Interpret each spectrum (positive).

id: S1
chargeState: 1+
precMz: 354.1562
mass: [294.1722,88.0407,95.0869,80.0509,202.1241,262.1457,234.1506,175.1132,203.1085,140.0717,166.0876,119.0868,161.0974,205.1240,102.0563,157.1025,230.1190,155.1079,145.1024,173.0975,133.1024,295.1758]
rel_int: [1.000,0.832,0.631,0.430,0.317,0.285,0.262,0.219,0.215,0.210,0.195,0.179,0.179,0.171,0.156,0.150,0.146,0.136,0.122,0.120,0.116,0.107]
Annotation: Ion formula C17H24NO7+; adduct and structure open. (p = 0.97). RT 5.6 min.
Annotated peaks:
m/z 262.1457 C15H20NO3+ (C2H4O4 lost)
m/z 234.1506 C14H20NO2+
m/z 230.1190 C14H16NO2+
m/z 205.1240 C13H17O2+
m/z 203.1085 C13H15O2+
m/z 202.1241 C13H16NO+
m/z 175.1132 C12H15O+
m/z 173.0975 C12H13O+
m/z 166.0876 C9H12NO2+
m/z 161.0974 C11H13O+
m/z 157.1025 C12H13+
m/z 155.1079 C9H15O2+
m/z 140.0717 C7H10NO2+
m/z 119.0868 C9H11+
m/z 102.0563 C4H8NO2+
m/z 95.0869 C7H11+
m/z 88.0407 C3H6NO2+
m/z 80.0509 C5H6N+

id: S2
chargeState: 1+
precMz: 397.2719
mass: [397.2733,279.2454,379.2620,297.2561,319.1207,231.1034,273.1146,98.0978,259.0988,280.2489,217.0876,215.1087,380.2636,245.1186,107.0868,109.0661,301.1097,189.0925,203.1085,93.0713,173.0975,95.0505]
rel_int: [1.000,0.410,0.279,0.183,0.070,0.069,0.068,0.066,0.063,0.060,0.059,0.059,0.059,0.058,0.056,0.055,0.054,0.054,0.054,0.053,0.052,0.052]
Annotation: Formula only (level 4): C21H36N2O5, [M+H]+. RT 5.9 min.
Annotated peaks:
m/z 397.2733 C21H37N2O5+ (precursor)
m/z 379.2620 C21H35N2O4+ (H2O lost)
m/z 297.2561 C17H33N2O2+
m/z 279.2454 C17H31N2O+
m/z 217.0876 C13H13O3+
m/z 215.1087 C14H15O2+
m/z 203.1085 C13H15O2+
m/z 189.0925 C12H13O2+
m/z 173.0975 C12H13O+
m/z 109.0661 C7H9O+
m/z 107.0868 C8H11+
m/z 98.0978 C6H12N+
m/z 95.0505 C6H7O+
m/z 93.0713 C7H9+

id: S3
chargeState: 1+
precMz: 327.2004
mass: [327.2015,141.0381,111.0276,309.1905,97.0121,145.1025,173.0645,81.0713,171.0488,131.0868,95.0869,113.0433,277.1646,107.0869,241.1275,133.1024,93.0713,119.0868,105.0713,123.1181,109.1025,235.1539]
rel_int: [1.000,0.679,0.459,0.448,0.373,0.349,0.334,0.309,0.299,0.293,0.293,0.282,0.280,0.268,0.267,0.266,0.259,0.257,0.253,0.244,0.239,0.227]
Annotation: Ion formula C18H31O3S+; adduct and structure open. (p = 0.95). RT 5.5 min.
Annotated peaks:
m/z 327.2015 C18H31O3S+ (precursor)
m/z 309.1905 C18H29O2S+ (H2O lost)
m/z 277.1646 C17H25OS+ (CH6O2 lost)
m/z 241.1275 C13H21O2S+ (C5H10O lost)
m/z 235.1539 C15H23S+ (C3H8O3 lost)
m/z 173.0645 C8H13O2S+
m/z 171.0488 C8H11O2S+
m/z 141.0381 C7H9OS+
m/z 131.0868 C10H11+
m/z 123.1181 C9H15+
m/z 119.0868 C9H11+
m/z 113.0433 C6H9S+
m/z 111.0276 C6H7S+
m/z 109.1025 C8H13+
m/z 107.0869 C8H11+
m/z 105.0713 C8H9+
m/z 97.0121 C5H5S+
m/z 95.0869 C7H11+
m/z 93.0713 C7H9+
m/z 81.0713 C6H9+

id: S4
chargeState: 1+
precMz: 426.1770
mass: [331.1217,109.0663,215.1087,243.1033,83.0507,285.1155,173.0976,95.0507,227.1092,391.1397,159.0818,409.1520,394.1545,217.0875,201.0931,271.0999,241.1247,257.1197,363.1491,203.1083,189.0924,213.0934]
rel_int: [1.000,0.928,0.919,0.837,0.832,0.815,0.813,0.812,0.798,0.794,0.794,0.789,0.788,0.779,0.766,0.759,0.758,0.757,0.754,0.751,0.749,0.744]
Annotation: Ion formula C20H28NO9+; adduct and structure open. (p = 1.00). RT 5.5 min.
Annotated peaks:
m/z 409.1520 C20H25O9+ (NH3 lost)
m/z 394.1545 C19H24NO8+ (CH4O lost)
m/z 331.1217 C18H19O6+ (C2H9NO3 lost)
m/z 285.1155 C17H17O4+
m/z 257.1197 C16H17O3+
m/z 243.1033 C15H15O3+
m/z 241.1247 C16H17O2+
m/z 227.1092 C15H15O2+
m/z 217.0875 C13H13O3+
m/z 215.1087 C14H15O2+
m/z 213.0934 C14H13O2+
m/z 203.1083 C13H15O2+
m/z 201.0931 C13H13O2+
m/z 189.0924 C12H13O2+
m/z 173.0976 C12H13O+
m/z 159.0818 C11H11O+
m/z 109.0663 C7H9O+
m/z 95.0507 C6H7O+
m/z 83.0507 C5H7O+

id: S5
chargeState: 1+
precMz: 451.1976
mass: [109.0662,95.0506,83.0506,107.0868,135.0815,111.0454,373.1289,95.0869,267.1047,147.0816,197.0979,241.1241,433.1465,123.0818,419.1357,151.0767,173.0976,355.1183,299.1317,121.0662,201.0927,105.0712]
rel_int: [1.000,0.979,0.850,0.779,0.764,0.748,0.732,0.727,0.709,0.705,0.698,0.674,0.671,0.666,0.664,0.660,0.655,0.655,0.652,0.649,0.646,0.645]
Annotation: Ion formula C23H31O9+; adduct and structure open. (p = 1.00). RT 5.8 min.
Annotated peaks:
m/z 241.1241 C16H17O2+
m/z 201.0927 C13H13O2+
m/z 197.0979 C14H13O+
m/z 173.0976 C12H13O+
m/z 151.0767 C9H11O2+
m/z 147.0816 C10H11O+
m/z 121.0662 C8H9O+
m/z 111.0454 C6H7O2+
m/z 109.0662 C7H9O+
m/z 107.0868 C8H11+
m/z 105.0712 C8H9+
m/z 95.0869 C7H11+
m/z 95.0506 C6H7O+
m/z 83.0506 C5H7O+

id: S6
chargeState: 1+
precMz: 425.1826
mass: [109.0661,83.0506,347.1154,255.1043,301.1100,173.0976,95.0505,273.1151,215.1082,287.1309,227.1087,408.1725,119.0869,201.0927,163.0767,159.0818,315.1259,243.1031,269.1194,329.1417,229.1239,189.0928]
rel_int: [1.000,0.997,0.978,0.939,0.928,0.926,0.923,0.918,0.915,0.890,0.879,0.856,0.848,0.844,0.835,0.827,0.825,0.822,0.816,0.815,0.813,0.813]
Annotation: Ion formula C21H29O9+; adduct and structure open. (p = 0.99). RT 5.7 min.
Annotated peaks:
m/z 347.1154 C18H19O7+ (C3H10O2 lost)
m/z 329.1417 C19H21O5+ (C2H8O4 lost)
m/z 315.1259 C18H19O5+
m/z 287.1309 C17H19O4+
m/z 273.1151 C16H17O4+
m/z 243.1031 C15H15O3+
m/z 229.1239 C15H17O2+
m/z 227.1087 C15H15O2+
m/z 215.1082 C14H15O2+
m/z 201.0927 C13H13O2+
m/z 189.0928 C12H13O2+
m/z 173.0976 C12H13O+
m/z 163.0767 C10H11O2+
m/z 159.0818 C11H11O+
m/z 119.0869 C9H11+
m/z 109.0661 C7H9O+
m/z 95.0505 C6H7O+
m/z 83.0506 C5H7O+

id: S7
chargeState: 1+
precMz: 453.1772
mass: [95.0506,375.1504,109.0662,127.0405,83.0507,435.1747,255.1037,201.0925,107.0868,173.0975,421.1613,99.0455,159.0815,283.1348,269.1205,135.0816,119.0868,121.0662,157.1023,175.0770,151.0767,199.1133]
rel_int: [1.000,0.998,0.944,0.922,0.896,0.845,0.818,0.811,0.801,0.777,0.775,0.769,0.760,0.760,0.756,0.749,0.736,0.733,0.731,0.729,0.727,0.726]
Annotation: C22H29O10+; most likely C22H28O10 as [M+H]+. No structure assigned. (p = 0.94). RT 5.7 min.
Annotated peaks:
m/z 283.1348 C18H19O3+
m/z 269.1205 C17H17O3+
m/z 255.1037 C16H15O3+
m/z 201.0925 C13H13O2+
m/z 199.1133 C14H15O+
m/z 175.0770 C11H11O2+
m/z 173.0975 C12H13O+
m/z 159.0815 C11H11O+
m/z 157.1023 C12H13+
m/z 151.0767 C9H11O2+
m/z 127.0405 C6H7O3+
m/z 121.0662 C8H9O+
m/z 119.0868 C9H11+
m/z 109.0662 C7H9O+
m/z 107.0868 C8H11+
m/z 99.0455 C5H7O2+
m/z 95.0506 C6H7O+
m/z 83.0507 C5H7O+

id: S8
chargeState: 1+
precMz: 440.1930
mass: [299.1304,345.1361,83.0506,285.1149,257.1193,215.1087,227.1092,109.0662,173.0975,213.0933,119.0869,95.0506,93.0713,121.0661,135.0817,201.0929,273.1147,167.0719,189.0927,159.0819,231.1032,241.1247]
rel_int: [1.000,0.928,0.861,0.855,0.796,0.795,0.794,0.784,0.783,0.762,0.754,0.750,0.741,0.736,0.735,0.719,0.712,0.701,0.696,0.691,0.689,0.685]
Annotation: C21H30NO9+; most likely C21H26O9 as [M+NH4]+. No structure assigned. (p = 0.97). RT 5.9 min.
Annotated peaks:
m/z 345.1361 C19H21O6+ (C2H9NO3 lost)
m/z 299.1304 C18H19O4+
m/z 273.1147 C16H17O4+
m/z 257.1193 C16H17O3+
m/z 241.1247 C16H17O2+
m/z 231.1032 C14H15O3+
m/z 227.1092 C15H15O2+
m/z 215.1087 C14H15O2+
m/z 213.0933 C14H13O2+
m/z 201.0929 C13H13O2+
m/z 189.0927 C12H13O2+
m/z 173.0975 C12H13O+
m/z 167.0719 C9H11O3+
m/z 159.0819 C11H11O+
m/z 121.0661 C8H9O+
m/z 119.0869 C9H11+
m/z 109.0662 C7H9O+
m/z 95.0506 C6H7O+
m/z 93.0713 C7H9+
m/z 83.0506 C5H7O+

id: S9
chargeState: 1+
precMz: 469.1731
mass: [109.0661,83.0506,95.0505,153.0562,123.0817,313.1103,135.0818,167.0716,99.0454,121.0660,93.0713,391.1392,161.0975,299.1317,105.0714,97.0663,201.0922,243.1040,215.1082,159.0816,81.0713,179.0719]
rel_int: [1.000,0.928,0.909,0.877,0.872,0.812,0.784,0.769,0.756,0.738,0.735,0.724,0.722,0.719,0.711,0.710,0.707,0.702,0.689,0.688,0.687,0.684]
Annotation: C22H29O11+; most likely C22H28O11 as [M+H]+. No structure assigned. (p = 0.94). RT 6.0 min.
Annotated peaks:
m/z 243.1040 C15H15O3+
m/z 215.1082 C14H15O2+
m/z 201.0922 C13H13O2+
m/z 179.0719 C10H11O3+
m/z 167.0716 C9H11O3+
m/z 161.0975 C11H13O+
m/z 159.0816 C11H11O+
m/z 153.0562 C8H9O3+
m/z 121.0660 C8H9O+
m/z 109.0661 C7H9O+
m/z 105.0714 C8H9+
m/z 99.0454 C5H7O2+
m/z 97.0663 C6H9O+
m/z 95.0505 C6H7O+
m/z 93.0713 C7H9+
m/z 83.0506 C5H7O+
m/z 81.0713 C6H9+

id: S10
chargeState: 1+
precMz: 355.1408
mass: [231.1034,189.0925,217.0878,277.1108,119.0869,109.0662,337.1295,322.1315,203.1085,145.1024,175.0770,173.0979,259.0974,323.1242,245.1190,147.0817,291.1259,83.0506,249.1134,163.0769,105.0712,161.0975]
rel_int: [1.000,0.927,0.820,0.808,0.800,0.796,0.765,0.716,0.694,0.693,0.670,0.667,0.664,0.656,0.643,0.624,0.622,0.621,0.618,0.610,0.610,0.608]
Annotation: C17H23O8+; most likely C17H22O8 as [M+H]+. No structure assigned. (p = 0.92). RT 5.3 min.
Annotated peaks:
m/z 291.1259 C16H19O5+ (CH2O2 + H2O lost)
m/z 245.1190 C15H17O3+
m/z 231.1034 C14H15O3+
m/z 217.0878 C13H13O3+
m/z 203.1085 C13H15O2+
m/z 189.0925 C12H13O2+
m/z 175.0770 C11H11O2+
m/z 173.0979 C12H13O+
m/z 163.0769 C10H11O2+
m/z 161.0975 C11H13O+
m/z 147.0817 C10H11O+
m/z 119.0869 C9H11+
m/z 109.0662 C7H9O+
m/z 105.0712 C8H9+
m/z 83.0506 C5H7O+

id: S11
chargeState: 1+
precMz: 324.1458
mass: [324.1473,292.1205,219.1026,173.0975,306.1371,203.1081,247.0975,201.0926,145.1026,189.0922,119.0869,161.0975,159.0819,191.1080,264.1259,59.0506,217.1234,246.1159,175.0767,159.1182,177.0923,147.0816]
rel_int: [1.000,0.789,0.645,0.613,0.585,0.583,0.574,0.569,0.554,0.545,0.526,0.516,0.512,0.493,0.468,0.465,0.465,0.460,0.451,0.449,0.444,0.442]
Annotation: Ion formula C16H22NO6+; adduct and structure open. (p = 0.99). RT 5.6 min.
Annotated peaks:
m/z 324.1473 C16H22NO6+ (precursor)
m/z 306.1371 C16H20NO5+ (H2O lost)
m/z 292.1205 C15H18NO5+ (CH4O lost)
m/z 264.1259 C14H18NO4+ (C2H4O2 lost)
m/z 219.1026 C13H15O3+
m/z 217.1234 C14H17O2+
m/z 203.1081 C13H15O2+
m/z 201.0926 C13H13O2+
m/z 191.1080 C12H15O2+
m/z 189.0922 C12H13O2+
m/z 177.0923 C11H13O2+
m/z 175.0767 C11H11O2+
m/z 173.0975 C12H13O+
m/z 161.0975 C11H13O+
m/z 159.1182 C12H15+
m/z 159.0819 C11H11O+
m/z 147.0816 C10H11O+
m/z 119.0869 C9H11+
m/z 59.0506 C3H7O+

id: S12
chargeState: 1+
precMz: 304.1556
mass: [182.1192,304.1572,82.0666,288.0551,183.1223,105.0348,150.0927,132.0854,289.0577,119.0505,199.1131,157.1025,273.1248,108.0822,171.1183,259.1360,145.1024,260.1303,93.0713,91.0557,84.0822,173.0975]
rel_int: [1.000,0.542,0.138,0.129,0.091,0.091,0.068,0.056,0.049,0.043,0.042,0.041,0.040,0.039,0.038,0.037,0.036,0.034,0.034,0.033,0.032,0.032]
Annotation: C17H22NO4+; most likely C17H21NO4 as [M+H]+. No structure assigned. Likely class: Benzene and substituted derivatives. (p = 0.98). RT 5.5 min.
Annotated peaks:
m/z 304.1572 C17H22NO4+ (precursor)
m/z 199.1131 C14H15O+
m/z 182.1192 C10H16NO2+
m/z 157.1025 C12H13+
m/z 150.0927 C9H12NO+
m/z 119.0505 C8H7O+
m/z 105.0348 C7H5O+
m/z 82.0666 C5H8N+

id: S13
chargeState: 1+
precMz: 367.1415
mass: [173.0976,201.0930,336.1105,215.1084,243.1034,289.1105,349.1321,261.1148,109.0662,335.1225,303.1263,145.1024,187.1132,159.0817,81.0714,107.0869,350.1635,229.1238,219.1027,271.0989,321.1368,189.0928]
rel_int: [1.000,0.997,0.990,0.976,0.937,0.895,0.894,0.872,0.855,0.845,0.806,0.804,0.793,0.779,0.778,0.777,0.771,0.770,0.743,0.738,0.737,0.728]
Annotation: C18H23O8+; most likely C18H22O8 as [M+H]+. No structure assigned. (p = 0.96). RT 5.6 min.
Annotated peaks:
m/z 349.1321 C18H21O7+ (H2O lost)
m/z 321.1368 C17H21O6+ (CH2O2 lost)
m/z 303.1263 C17H19O5+ (CH2O2 + H2O lost)
m/z 289.1105 C16H17O5+ (C2H6O3 lost)
m/z 271.0989 C16H15O4+ (C2H8O4 lost)
m/z 261.1148 C15H17O4+
m/z 243.1034 C15H15O3+
m/z 229.1238 C15H17O2+
m/z 219.1027 C13H15O3+
m/z 215.1084 C14H15O2+
m/z 201.0930 C13H13O2+
m/z 189.0928 C12H13O2+
m/z 187.1132 C13H15O+
m/z 173.0976 C12H13O+
m/z 159.0817 C11H11O+
m/z 109.0662 C7H9O+
m/z 107.0869 C8H11+
m/z 81.0714 C6H9+

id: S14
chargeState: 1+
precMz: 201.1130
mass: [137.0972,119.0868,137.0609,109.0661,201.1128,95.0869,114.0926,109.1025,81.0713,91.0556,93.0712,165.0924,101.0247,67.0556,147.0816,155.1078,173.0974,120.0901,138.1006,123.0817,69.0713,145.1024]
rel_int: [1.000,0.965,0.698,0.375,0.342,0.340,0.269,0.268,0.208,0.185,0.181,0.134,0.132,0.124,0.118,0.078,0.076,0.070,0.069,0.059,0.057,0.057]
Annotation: Ion formula C10H17O4+; adduct and structure open. (p = 1.00). RT 5.8 min.
Annotated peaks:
m/z 201.1128 C10H17O4+ (precursor)
m/z 165.0924 C10H13O2+ (2 H2O lost)
m/z 155.1078 C9H15O2+ (CH2O2 lost)
m/z 147.0816 C10H11O+ (3 H2O lost)
m/z 137.0972 C9H13O+ (CH2O2 + H2O lost)
m/z 137.0609 C8H9O2+ (C2H8O2 lost)
m/z 119.0868 C9H11+ (CH6O4 lost)
m/z 109.1025 C8H13+ (C2H4O4 lost)
m/z 109.0661 C7H9O+ (C3H8O3 lost)
m/z 101.0247 C4H5O3+
m/z 95.0869 C7H11+
m/z 93.0712 C7H9+
m/z 91.0556 C7H7+
m/z 81.0713 C6H9+
m/z 69.0713 C5H9+
m/z 67.0556 C5H7+

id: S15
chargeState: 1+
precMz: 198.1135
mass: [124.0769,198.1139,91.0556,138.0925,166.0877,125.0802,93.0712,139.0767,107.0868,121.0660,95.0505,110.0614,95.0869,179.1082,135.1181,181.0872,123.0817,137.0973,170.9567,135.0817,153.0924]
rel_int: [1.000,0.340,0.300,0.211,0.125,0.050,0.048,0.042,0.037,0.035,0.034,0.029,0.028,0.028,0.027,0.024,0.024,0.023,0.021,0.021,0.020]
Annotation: Ion formula C10H16NO3+; adduct and structure open. (p = 1.00). RT 5.6 min.
Annotated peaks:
m/z 198.1139 C10H16NO3+ (precursor)
m/z 166.0877 C9H12NO2+ (CH4O lost)
m/z 139.0767 C8H11O2+ (C2H5NO lost)
m/z 138.0925 C8H12NO+ (C2H4O2 lost)
m/z 124.0769 C7H10NO+ (C3H6O2 lost)
m/z 93.0712 C7H9+
m/z 91.0556 C7H7+

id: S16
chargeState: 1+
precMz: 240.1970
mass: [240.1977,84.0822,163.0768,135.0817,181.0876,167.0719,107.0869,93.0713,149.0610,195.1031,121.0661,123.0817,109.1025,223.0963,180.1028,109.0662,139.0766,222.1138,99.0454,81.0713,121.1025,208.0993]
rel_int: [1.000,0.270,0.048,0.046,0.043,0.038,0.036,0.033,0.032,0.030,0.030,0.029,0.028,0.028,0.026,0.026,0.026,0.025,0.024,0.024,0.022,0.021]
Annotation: Ion formula C14H26NO2+; adduct and structure open. (p = 0.97). RT 5.2 min.
Annotated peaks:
m/z 240.1977 C14H26NO2+ (precursor)
m/z 139.0766 C8H11O2+
m/z 121.0661 C8H9O+
m/z 109.1025 C8H13+
m/z 109.0662 C7H9O+
m/z 107.0869 C8H11+
m/z 99.0454 C5H7O2+
m/z 93.0713 C7H9+
m/z 84.0822 C5H10N+
m/z 81.0713 C6H9+

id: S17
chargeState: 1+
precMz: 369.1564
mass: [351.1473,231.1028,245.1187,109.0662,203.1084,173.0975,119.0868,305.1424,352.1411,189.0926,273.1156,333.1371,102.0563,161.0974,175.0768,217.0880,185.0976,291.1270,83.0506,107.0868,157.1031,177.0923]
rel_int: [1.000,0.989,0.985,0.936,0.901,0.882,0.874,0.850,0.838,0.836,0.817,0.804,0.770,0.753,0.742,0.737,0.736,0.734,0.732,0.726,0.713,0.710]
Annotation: C18H25O8+; most likely C18H24O8 as [M+H]+. No structure assigned. (p = 0.93). RT 5.3 min.
Annotated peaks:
m/z 351.1473 C18H23O7+ (H2O lost)
m/z 333.1371 C18H21O6+ (2 H2O lost)
m/z 273.1156 C16H17O4+ (C2H8O4 lost)
m/z 245.1187 C15H17O3+
m/z 231.1028 C14H15O3+
m/z 217.0880 C13H13O3+
m/z 203.1084 C13H15O2+
m/z 189.0926 C12H13O2+
m/z 185.0976 C13H13O+
m/z 177.0923 C11H13O2+
m/z 175.0768 C11H11O2+
m/z 173.0975 C12H13O+
m/z 161.0974 C11H13O+
m/z 157.1031 C12H13+
m/z 119.0868 C9H11+
m/z 109.0662 C7H9O+
m/z 107.0868 C8H11+
m/z 83.0506 C5H7O+

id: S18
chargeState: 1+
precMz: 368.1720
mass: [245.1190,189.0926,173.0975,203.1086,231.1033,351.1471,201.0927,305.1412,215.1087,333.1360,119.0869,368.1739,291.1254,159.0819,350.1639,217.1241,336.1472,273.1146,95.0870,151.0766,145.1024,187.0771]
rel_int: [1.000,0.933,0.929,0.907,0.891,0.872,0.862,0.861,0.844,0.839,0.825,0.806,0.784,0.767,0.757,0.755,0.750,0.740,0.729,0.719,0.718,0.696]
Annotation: Ion formula C18H26NO7+; adduct and structure open. (p = 1.00). RT 6.0 min.
Annotated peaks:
m/z 368.1739 C18H26NO7+ (precursor)
m/z 351.1471 C18H23O7+ (NH3 lost)
m/z 350.1639 C18H24NO6+ (H2O lost)
m/z 336.1472 C17H22NO6+ (CH4O lost)
m/z 333.1360 C18H21O6+ (H2O + NH3 lost)
m/z 305.1412 C17H21O5+ (CH5NO2 lost)
m/z 291.1254 C16H19O5+ (C2H7NO2 lost)
m/z 273.1146 C16H17O4+ (C2H9NO3 lost)
m/z 245.1190 C15H17O3+
m/z 231.1033 C14H15O3+
m/z 217.1241 C14H17O2+
m/z 215.1087 C14H15O2+
m/z 203.1086 C13H15O2+
m/z 201.0927 C13H13O2+
m/z 189.0926 C12H13O2+
m/z 187.0771 C12H11O2+
m/z 173.0975 C12H13O+
m/z 159.0819 C11H11O+
m/z 151.0766 C9H11O2+
m/z 119.0869 C9H11+
m/z 95.0870 C7H11+

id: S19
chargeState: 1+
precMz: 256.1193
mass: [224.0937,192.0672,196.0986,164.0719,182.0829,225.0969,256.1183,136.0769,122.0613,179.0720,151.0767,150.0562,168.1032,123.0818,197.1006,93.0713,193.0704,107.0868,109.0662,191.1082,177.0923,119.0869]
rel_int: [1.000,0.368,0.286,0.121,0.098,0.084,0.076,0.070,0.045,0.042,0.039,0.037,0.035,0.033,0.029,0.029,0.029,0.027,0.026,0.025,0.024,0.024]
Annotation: C12H18NO5+; most likely C12H17NO5 as [M+H]+. No structure assigned. (p = 0.92). RT 5.3 min.
Annotated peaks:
m/z 256.1183 C12H18NO5+ (precursor)
m/z 224.0937 C11H14NO4+ (CH4O lost)
m/z 196.0986 C10H14NO3+ (C2H4O2 lost)
m/z 192.0672 C10H10NO3+ (C2H8O2 lost)
m/z 182.0829 C9H12NO3+ (C3H6O2 lost)
m/z 179.0720 C10H11O3+ (C2H7NO2 lost)
m/z 164.0719 C9H10NO2+ (C3H8O3 lost)
m/z 136.0769 C8H10NO+
m/z 122.0613 C7H8NO+
Chance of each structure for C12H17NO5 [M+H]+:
COC(=O)CCC1(C)C=C(CC(=O)OC)NC1=O (0.08)
COC(=O)C=C1CNC(=O)C1(C)CCC(=O)OC (0.06)
COC(=O)CCC1C(=O)NC2(C)OC(=O)CC12C (0.04)
something else (0.82)

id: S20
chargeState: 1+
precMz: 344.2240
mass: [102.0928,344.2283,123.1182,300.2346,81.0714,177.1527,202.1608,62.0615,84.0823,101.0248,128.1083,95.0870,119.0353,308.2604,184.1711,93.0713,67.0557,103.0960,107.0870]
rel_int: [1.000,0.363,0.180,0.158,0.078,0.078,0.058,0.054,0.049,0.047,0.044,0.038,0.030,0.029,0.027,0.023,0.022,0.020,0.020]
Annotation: Ion formula C21H30NO3+; adduct and structure open. (p = 0.98). RT 5.3 min.
Annotated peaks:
m/z 344.2283 C21H30NO3+ (precursor)
m/z 300.2346 C20H30NO+ (CO2 lost)
m/z 202.1608 C14H20N+
m/z 128.1083 C7H14NO+
m/z 123.1182 C9H15+
m/z 102.0928 C5H12NO+
m/z 101.0248 C4H5O3+
m/z 84.0823 C5H10N+
m/z 81.0714 C6H9+
m/z 62.0615 C2H8NO+

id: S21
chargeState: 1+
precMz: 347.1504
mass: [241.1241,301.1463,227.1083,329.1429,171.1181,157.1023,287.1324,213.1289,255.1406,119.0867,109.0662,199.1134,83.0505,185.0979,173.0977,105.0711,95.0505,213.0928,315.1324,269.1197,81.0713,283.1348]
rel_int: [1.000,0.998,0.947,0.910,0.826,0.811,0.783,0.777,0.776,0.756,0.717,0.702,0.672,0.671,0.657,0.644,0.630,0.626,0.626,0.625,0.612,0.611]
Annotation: Ion formula C19H23O6+; adduct and structure open. (p = 1.00). RT 5.9 min.
Annotated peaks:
m/z 301.1463 C18H21O4+ (CH2O2 lost)
m/z 283.1348 C18H19O3+ (CH2O2 + H2O lost)
m/z 269.1197 C17H17O3+ (C2H6O3 lost)
m/z 255.1406 C17H19O2+ (C2H4O4 lost)
m/z 241.1241 C16H17O2+
m/z 227.1083 C15H15O2+
m/z 213.1289 C15H17O+
m/z 213.0928 C14H13O2+
m/z 199.1134 C14H15O+
m/z 185.0979 C13H13O+
m/z 173.0977 C12H13O+
m/z 171.1181 C13H15+
m/z 157.1023 C12H13+
m/z 119.0867 C9H11+
m/z 109.0662 C7H9O+
m/z 105.0711 C8H9+
m/z 95.0505 C6H7O+
m/z 83.0505 C5H7O+
m/z 81.0713 C6H9+

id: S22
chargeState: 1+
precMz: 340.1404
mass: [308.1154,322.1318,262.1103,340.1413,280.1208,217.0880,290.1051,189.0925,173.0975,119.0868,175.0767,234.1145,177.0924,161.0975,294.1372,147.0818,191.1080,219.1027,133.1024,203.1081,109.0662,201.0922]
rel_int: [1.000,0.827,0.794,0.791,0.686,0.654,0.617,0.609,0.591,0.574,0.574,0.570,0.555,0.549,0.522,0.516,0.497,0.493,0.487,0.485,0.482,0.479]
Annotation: Ion formula C16H22NO7+; adduct and structure open. (p = 1.00). RT 5.4 min.
Annotated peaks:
m/z 340.1413 C16H22NO7+ (precursor)
m/z 322.1318 C16H20NO6+ (H2O lost)
m/z 308.1154 C15H18NO6+ (CH4O lost)
m/z 294.1372 C15H20NO5+ (CH2O2 lost)
m/z 290.1051 C15H16NO5+ (CH6O2 lost)
m/z 280.1208 C14H18NO5+ (C2H4O2 lost)
m/z 262.1103 C14H16NO4+ (C2H6O3 lost)
m/z 234.1145 C13H16NO3+
m/z 219.1027 C13H15O3+
m/z 217.0880 C13H13O3+
m/z 203.1081 C13H15O2+
m/z 201.0922 C13H13O2+
m/z 191.1080 C12H15O2+
m/z 189.0925 C12H13O2+
m/z 177.0924 C11H13O2+
m/z 175.0767 C11H11O2+
m/z 173.0975 C12H13O+
m/z 161.0975 C11H13O+
m/z 147.0818 C10H11O+
m/z 119.0868 C9H11+
m/z 109.0662 C7H9O+

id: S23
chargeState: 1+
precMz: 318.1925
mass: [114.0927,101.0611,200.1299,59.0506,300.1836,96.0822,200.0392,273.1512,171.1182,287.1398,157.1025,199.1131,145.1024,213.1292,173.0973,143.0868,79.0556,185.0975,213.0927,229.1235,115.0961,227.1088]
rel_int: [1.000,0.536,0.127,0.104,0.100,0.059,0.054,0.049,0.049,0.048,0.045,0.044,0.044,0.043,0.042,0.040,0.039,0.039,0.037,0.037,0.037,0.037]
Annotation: C15H28NO6+; most likely C15H27NO6 as [M+H]+. No structure assigned. Likely class: Fatty Acyls. (p = 0.94). RT 5.6 min.
Annotated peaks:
m/z 300.1836 C15H26NO5+ (H2O lost)
m/z 200.1299 C10H18NO3+
m/z 199.1131 C14H15O+
m/z 173.0973 C12H13O+
m/z 171.1182 C13H15+
m/z 157.1025 C12H13+
m/z 143.0868 C11H11+
m/z 114.0927 C6H12NO+
m/z 101.0611 C5H9O2+
m/z 96.0822 C6H10N+
m/z 59.0506 C3H7O+

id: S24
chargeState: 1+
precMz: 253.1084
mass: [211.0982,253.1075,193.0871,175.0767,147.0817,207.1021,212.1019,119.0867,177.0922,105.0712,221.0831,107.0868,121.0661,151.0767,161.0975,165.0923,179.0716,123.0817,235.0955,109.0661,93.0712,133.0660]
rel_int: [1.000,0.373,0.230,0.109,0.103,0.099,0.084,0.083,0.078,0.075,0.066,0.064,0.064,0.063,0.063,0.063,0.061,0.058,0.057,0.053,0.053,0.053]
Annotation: Ion formula C13H17O5+; adduct and structure open. (p = 1.00). RT 5.3 min.
Annotated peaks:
m/z 253.1075 C13H17O5+ (precursor)
m/z 221.0831 C12H13O4+ (CH4O lost)
m/z 211.0982 C11H15O4+ (C2H2O lost)
m/z 193.0871 C11H13O3+ (C2H4O2 lost)
m/z 179.0716 C10H11O3+ (C3H6O2 lost)
m/z 177.0922 C11H13O2+ (C2H4O3 lost)
m/z 175.0767 C11H11O2+ (C2H6O3 lost)
m/z 165.0923 C10H13O2+ (C3H4O3 lost)
m/z 161.0975 C11H13O+ (C2H4O4 lost)
m/z 151.0767 C9H11O2+
m/z 147.0817 C10H11O+
m/z 133.0660 C9H9O+
m/z 121.0661 C8H9O+
m/z 119.0867 C9H11+
m/z 109.0661 C7H9O+
m/z 107.0868 C8H11+
m/z 105.0712 C8H9+
m/z 93.0712 C7H9+

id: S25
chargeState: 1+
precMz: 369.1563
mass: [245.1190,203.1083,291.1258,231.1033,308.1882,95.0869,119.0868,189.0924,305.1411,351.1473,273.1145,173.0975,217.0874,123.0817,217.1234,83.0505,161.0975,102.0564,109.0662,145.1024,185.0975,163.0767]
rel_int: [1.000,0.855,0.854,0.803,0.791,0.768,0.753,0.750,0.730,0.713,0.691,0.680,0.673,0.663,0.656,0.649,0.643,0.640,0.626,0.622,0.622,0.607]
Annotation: C18H25O8+; most likely C18H24O8 as [M+H]+. No structure assigned. (p = 0.94). RT 5.9 min.
Annotated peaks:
m/z 351.1473 C18H23O7+ (H2O lost)
m/z 305.1411 C17H21O5+ (CH2O2 + H2O lost)
m/z 291.1258 C16H19O5+ (C2H6O3 lost)
m/z 273.1145 C16H17O4+ (C2H8O4 lost)
m/z 245.1190 C15H17O3+
m/z 231.1033 C14H15O3+
m/z 217.1234 C14H17O2+
m/z 217.0874 C13H13O3+
m/z 203.1083 C13H15O2+
m/z 189.0924 C12H13O2+
m/z 185.0975 C13H13O+
m/z 173.0975 C12H13O+
m/z 163.0767 C10H11O2+
m/z 161.0975 C11H13O+
m/z 119.0868 C9H11+
m/z 109.0662 C7H9O+
m/z 95.0869 C7H11+
m/z 83.0505 C5H7O+

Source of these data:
Listed for the study as a whole: Synechococcus, environmental samples
Mass spectrometer: Q Exactive
Method: Pos mode, MS2
Study: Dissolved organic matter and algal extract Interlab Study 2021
